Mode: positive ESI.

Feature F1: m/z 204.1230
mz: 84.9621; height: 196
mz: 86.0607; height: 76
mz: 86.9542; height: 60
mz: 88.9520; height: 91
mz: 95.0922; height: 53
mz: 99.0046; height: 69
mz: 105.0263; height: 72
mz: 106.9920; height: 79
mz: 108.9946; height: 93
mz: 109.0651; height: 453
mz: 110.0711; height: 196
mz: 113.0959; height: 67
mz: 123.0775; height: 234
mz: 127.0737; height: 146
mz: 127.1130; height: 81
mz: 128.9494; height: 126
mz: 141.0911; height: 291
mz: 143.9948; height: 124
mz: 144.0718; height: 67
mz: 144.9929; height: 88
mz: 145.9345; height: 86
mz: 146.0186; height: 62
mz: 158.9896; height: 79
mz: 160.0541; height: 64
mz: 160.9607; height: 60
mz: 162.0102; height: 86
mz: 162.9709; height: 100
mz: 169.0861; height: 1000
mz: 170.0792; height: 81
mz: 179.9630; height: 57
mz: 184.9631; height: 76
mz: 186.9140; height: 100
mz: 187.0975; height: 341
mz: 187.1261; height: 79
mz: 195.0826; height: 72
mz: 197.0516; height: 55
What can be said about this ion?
Fragments: 169.0861 C9H13O3+, 109.0651 C7H9O+. Composition C9H18NO4+; not identified further. (p = 1.00). Retention time: 0.8 min.

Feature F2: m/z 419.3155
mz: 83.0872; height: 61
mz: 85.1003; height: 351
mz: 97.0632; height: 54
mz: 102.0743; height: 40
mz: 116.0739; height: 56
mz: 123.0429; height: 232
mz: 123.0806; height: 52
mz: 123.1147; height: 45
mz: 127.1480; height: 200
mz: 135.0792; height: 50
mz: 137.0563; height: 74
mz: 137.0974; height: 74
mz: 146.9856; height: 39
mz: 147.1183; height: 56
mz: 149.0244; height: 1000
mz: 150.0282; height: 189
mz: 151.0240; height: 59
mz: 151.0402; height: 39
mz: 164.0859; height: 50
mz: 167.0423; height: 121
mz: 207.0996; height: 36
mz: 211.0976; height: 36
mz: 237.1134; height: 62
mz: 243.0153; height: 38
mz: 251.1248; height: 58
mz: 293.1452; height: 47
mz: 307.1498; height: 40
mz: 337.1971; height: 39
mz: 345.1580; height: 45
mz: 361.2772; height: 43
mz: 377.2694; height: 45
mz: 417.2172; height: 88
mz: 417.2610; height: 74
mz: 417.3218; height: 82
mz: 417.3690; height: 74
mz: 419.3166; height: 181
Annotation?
Peaks explained: 149.0244 C8H5O3+, 85.1003 C6H13+. Composition C26H43O4+; not identified further. Likely class: Benzene and substituted derivatives. (p = 0.98). Retention time: 8.3 min.
Ranked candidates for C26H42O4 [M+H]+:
  Diisononyl phthalate, CC(C)CCCCCCOC(=O)c1ccccc1C(=O)OCCCCCCC(C)C: 0.24
  Dinonyl phthalate, CCCCCCCCCOC(=O)c1ccccc1C(=O)OCCCCCCCCC: 0.03
  other: 0.73

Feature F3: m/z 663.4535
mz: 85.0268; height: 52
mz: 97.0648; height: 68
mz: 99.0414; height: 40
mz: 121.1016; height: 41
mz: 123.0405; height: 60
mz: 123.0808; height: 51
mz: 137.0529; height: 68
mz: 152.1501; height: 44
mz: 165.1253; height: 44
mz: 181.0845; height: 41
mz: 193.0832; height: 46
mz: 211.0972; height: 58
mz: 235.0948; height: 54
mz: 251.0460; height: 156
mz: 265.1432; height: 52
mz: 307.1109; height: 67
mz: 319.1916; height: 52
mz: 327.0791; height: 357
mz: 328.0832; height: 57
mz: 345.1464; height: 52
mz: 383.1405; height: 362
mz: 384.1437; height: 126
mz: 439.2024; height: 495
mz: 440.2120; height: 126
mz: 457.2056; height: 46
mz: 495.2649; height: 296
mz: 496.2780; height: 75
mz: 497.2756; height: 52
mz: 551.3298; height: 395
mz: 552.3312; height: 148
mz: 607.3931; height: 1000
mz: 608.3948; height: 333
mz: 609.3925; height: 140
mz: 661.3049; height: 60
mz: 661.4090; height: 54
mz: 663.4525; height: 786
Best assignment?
The precursor loses C4H8 (butene) to 607.3931. [M+H]+ of C42H63O4P. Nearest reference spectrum Tris(2,4-di-tert-butylphenyl)phosphate, CC(C)(C)c1ccc(OP(=O)(Oc2ccc(C(C)(C)C)cc2C(C)(C)C)Oc2ccc(C(C)(C)C)cc2C(C)(C)C)c(C(C)(C)C)c1; the fit is partial, so an isomer is as likely. Belongs to Organic acids and derivatives / Organic phosphoric acids and derivatives. Retention time: 8.6 min.

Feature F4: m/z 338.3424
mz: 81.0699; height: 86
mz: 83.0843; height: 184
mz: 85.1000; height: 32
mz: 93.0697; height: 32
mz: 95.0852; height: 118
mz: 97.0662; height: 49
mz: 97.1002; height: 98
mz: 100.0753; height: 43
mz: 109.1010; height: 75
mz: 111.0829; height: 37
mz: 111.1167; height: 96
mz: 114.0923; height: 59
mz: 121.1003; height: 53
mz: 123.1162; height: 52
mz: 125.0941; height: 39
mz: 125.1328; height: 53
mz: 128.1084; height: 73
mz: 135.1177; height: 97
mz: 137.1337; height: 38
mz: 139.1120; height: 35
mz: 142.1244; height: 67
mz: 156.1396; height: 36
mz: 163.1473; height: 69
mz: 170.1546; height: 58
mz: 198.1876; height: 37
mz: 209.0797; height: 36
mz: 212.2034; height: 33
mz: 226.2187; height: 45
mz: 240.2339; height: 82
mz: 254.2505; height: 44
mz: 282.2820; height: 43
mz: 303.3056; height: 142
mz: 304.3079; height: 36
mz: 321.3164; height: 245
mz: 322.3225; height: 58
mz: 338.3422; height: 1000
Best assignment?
Fragments: 321.3164 C22H41O+, 303.3056 C22H39+, 135.1177 C10H15+, 95.0852 C7H11+. C22H44NO+; most likely C22H43NO as [M+H]+. No structure assigned. Likely class: Fatty Acyls. (p = 0.97). Retention time: 8.0 min.

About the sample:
Acquired on: maXis
Run type: blank
Method: maXis
Project: UCSF E lenta cultures of 30 isolates
